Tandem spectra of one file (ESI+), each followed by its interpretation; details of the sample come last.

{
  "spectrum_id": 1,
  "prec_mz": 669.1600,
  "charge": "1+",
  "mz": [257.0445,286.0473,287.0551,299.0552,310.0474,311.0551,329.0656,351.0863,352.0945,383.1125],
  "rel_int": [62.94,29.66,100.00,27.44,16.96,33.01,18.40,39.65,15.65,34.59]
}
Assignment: Ion C36H29O13+, likely [M+H]+ of C36H28O13; structure open. It comes off at 7.4 min.
Peak assignments: m/z 257.0445 C14H9O5+ | m/z 286.0473 C15H10O6+• | m/z 287.0551 C15H11O6+ | m/z 299.0552 C16H11O6+ | m/z 310.0474 C17H10O6+• | m/z 311.0551 C17H11O6+ | m/z 329.0656 C17H13O7+ | m/z 351.0863 C20H15O6+ | m/z 352.0945 C20H16O6+• | m/z 383.1125 C21H19O7+

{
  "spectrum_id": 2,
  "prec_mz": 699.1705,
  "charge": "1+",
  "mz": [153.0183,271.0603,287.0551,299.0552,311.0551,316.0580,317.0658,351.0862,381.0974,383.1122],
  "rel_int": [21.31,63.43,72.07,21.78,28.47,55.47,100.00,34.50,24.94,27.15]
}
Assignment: Ion C37H31O14+, likely [M+H]+ of C37H30O14; structure open. It comes off at 7.5 min.
Peak assignments: m/z 153.0183 C7H5O4+ | m/z 271.0603 C15H11O5+ | m/z 287.0551 C15H11O6+ | m/z 299.0552 C16H11O6+ | m/z 311.0551 C17H11O6+ | m/z 316.0580 C16H12O7+• | m/z 317.0658 C16H13O7+ | m/z 351.0862 C20H15O6+ | m/z 381.0974 C21H17O7+ | m/z 383.1122 C21H19O7+

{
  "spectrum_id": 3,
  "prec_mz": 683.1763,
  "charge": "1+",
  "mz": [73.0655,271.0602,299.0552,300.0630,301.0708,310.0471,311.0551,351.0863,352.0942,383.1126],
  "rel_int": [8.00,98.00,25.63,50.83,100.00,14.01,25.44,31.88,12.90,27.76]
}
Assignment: Ion C37H31O13+, likely [M+H]+ of C37H30O13; structure open. It comes off at 7.7 min.
Peak assignments: m/z 73.0655 C4H9O+ | m/z 271.0602 C15H11O5+ | m/z 299.0552 C16H11O6+ | m/z 300.0630 C16H12O6+• | m/z 301.0708 C16H13O6+ | m/z 310.0471 C17H10O6+• | m/z 311.0551 C17H11O6+ | m/z 351.0863 C20H15O6+ | m/z 352.0942 C20H16O6+• | m/z 383.1126 C21H19O7+

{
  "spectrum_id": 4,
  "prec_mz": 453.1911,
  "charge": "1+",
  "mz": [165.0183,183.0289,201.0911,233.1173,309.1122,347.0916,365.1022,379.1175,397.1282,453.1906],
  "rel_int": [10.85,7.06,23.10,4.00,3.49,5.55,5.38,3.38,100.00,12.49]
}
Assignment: Composition C26H29O7+; not identified further. It comes off at 7.9 min.
Peak assignments: m/z 165.0183 C8H5O4+ | m/z 183.0289 C8H7O5+ | m/z 201.0911 C13H13O2+ | m/z 233.1173 C14H17O3+ | m/z 365.1022 C21H17O6+ | m/z 397.1282 C22H21O7+ | m/z 453.1906 precursor

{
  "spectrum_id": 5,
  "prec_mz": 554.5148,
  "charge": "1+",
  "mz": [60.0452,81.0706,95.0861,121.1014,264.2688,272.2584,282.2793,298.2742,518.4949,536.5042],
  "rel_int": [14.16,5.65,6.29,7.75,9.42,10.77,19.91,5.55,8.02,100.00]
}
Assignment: Composition C34H68NO4+; not identified further. Likely class: Sphingolipids. It comes off at 7.9 min.
Peak assignments: m/z 60.0452 C2H6NO+ | m/z 81.0706 C6H9+ | m/z 95.0861 C7H11+ | m/z 121.1014 C9H13+ | m/z 264.2688 C18H34N+ | m/z 272.2584 C16H34NO2+ | m/z 282.2793 C18H36NO+ | m/z 298.2742 C18H36NO2+ | m/z 518.4949 C34H64NO2+ | m/z 536.5042 C34H66NO3+

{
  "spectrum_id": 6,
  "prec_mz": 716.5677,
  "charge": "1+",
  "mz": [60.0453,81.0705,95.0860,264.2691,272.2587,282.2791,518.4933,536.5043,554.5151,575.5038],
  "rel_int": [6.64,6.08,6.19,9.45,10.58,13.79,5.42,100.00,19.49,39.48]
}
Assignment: Composition C40H78NO9+; not identified further. Likely class: Sphingolipids. It comes off at 7.9 min.
Peak assignments: m/z 60.0453 C2H6NO+ | m/z 81.0705 C6H9+ | m/z 95.0860 C7H11+ | m/z 264.2691 C18H34N+ | m/z 272.2587 C16H34NO2+ | m/z 282.2791 C18H36NO+ | m/z 518.4933 C34H64NO2+ | m/z 536.5043 C34H66NO3+ | m/z 554.5151 C34H68NO4+ | m/z 575.5038 C37H67O4+

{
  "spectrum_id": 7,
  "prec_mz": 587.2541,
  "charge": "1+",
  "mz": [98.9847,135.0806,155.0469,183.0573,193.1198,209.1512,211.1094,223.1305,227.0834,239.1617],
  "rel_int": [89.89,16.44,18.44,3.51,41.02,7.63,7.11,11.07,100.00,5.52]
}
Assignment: Unknown. It comes off at 8.0 min.

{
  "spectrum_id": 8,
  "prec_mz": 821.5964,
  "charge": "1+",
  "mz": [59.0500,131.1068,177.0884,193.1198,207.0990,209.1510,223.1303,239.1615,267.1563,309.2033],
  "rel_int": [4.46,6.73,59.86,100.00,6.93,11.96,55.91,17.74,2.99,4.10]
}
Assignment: No annotation. It comes off at 8.0 min.

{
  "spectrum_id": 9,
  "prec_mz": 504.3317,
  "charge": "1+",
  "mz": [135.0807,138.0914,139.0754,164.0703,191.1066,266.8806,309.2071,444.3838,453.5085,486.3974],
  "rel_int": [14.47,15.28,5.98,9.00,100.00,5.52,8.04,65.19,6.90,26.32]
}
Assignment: Ion C29H46NO6+, likely [M+NH4]+ of C29H42O6; structure open. Likely class: Benzene and substituted derivatives. It comes off at 8.1 min.
Peak assignments: m/z 135.0807 C9H11O+ | m/z 139.0754 C8H11O2+ | m/z 164.0703 C9H10NO2+ | m/z 191.1066 C12H15O2+ | m/z 309.2071 C18H29O4+

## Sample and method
Source: Podophyllum peltatum
Mass spectrometer: Orbitrap Fusion
Sample: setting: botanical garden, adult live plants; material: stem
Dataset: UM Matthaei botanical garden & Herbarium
